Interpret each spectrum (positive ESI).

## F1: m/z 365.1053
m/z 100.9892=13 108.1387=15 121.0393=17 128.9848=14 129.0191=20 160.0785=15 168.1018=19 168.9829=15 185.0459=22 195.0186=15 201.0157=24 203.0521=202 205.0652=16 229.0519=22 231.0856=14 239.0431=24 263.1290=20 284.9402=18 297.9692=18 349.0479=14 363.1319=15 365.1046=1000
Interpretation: Ion formula C12H22NaO11+; adduct and structure open. Class: Organooxygen compounds. (p = 0.92). Observed at 0.3 min.
Annotated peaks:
129.0191: C5H5O4+
203.0521: C6H12NaO6+ loss of C6H10O5
365.1046: precursor

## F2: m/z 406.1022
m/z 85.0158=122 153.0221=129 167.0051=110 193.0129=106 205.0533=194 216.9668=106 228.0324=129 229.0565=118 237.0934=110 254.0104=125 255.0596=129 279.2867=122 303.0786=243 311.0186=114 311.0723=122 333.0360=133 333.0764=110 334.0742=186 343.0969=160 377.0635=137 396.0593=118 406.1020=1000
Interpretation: Best formula C16H18F3N3O4S as [M+H]+; not identified further. Observed at 2.2 min.
Annotated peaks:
153.0221: C4H9O4S+
205.0533: C8H13O4S+
228.0324: C9H10NO4S+ loss of C7H9F3N2
254.0104: C8H7F3NO3S+ loss of C8H12N2O
311.0723: C15H16FO4S+ loss of CH3F2N3
333.0764: C15H16F3O3S+ loss of CH3N3O
334.0742: C14H15F3NO3S+ loss of C2H4N2O
406.1020: precursor

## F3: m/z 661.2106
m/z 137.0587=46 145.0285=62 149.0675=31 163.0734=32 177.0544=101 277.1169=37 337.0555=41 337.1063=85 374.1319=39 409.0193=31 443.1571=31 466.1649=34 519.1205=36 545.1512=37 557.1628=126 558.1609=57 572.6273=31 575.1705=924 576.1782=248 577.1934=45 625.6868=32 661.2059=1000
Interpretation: Best ion formula, uncertain: C30H38NaO15+. (p = 0.76). Observed at 2.8 min.
Annotated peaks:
137.0587: C8H9O2+
145.0285: C9H5O2+
177.0544: C10H9O3+
661.2059: precursor

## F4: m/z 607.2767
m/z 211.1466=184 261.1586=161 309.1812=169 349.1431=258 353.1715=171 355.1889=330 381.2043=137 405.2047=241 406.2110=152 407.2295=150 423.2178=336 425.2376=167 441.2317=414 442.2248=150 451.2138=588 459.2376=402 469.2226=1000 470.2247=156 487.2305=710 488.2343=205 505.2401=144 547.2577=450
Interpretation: C31H43O12+; most likely C31H42O12 as [M+H]+. No structure assigned. (p = 0.92). Observed at 3.7 min.
Annotated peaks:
211.1466: C16H19+
353.1715: C22H25O4+
355.1889: C22H27O4+
381.2043: C24H29O4+
407.2295: C19H35O9+
423.2178: C26H31O5+ loss of C5H12O7
425.2376: C19H37O10+ loss of C12H6O2
441.2317: C19H37O11+ loss of C12H6O
451.2138: C20H35O11+ loss of C11H8O
459.2376: C26H35O7+ loss of C5H8O5
469.2226: C27H33O7+ loss of C4H10O5
487.2305: C27H35O8+ loss of C4H8O4
505.2401: C27H37O9+ loss of C4H6O3
547.2577: C29H39O10+ loss of C2H4O2

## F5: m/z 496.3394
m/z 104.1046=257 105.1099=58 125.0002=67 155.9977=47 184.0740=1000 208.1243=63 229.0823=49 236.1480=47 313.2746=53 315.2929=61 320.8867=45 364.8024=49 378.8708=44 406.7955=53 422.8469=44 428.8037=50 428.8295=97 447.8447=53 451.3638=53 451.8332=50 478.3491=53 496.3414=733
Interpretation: Ion formula C24H51NO7P+; adduct and structure open. Class: Glycerophospholipids. (p = 1.00). Observed at 7.3 min.
Annotated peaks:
125.0002: C2H6O4P+
229.0823: C7H18O6P+
313.2746: C19H37O3+ loss of C5H14NO4P
496.3414: precursor

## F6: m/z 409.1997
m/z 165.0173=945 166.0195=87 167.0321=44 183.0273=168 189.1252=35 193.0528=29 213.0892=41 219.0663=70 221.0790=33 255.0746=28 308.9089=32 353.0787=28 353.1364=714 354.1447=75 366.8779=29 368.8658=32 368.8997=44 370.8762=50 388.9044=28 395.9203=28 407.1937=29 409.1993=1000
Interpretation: C25H29O5+; most likely C25H28O5 as [M+H]+. No structure assigned. Class: Flavonoids. (p = 0.93). Observed at 7.4 min.
Possible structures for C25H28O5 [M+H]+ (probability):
CC(C)=CCc1cc(C2COc3cc(O)c(CC=C(C)C)c(O)c3C2=O)ccc1O 15%
Euchrenone a16, CC(C)=CCc1c(O)cc(O)c2c1OC(c1ccc3c(c1)CCC(C)(C)O3)CC2=O 7%
Euchrestaflavanone A, CC(C)=CCc1cc(C2CC(=O)c3c(O)cc(O)c(CC=C(C)C)c3O2)ccc1O 7%
not listed 71%
Annotated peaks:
165.0173: C8H5O4+
167.0321: C8H7O4+
183.0273: C8H7O5+
213.0892: C14H13O2+ loss of C11H16O3
219.0663: C12H11O4+ loss of C13H18O
353.1364: C21H21O5+ loss of C4H8

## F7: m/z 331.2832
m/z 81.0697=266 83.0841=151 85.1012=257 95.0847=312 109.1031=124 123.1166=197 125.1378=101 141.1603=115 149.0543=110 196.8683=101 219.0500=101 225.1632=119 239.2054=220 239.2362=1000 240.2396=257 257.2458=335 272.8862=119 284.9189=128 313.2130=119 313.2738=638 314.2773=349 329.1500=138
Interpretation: Ion formula C19H39O4+; adduct and structure open. (p = 1.00). Observed at 9.3 min.
Annotated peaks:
81.0697: C6H9+
83.0841: C6H11+
85.1012: C6H13+
95.0847: C7H11+
123.1166: C9H15+
239.2362: C16H31O+ loss of C3H8O3
257.2458: C16H33O2+ loss of C3H6O2
313.2738: C19H37O3+ loss of H2O

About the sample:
Source: Citrus sinensis
Mass spectrometer: maXis 4G
Preparation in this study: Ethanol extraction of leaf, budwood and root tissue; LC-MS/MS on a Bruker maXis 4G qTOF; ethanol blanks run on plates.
Sample metadata: extract: ethanol; strain: Hamlin scion; material: Budwood
Project: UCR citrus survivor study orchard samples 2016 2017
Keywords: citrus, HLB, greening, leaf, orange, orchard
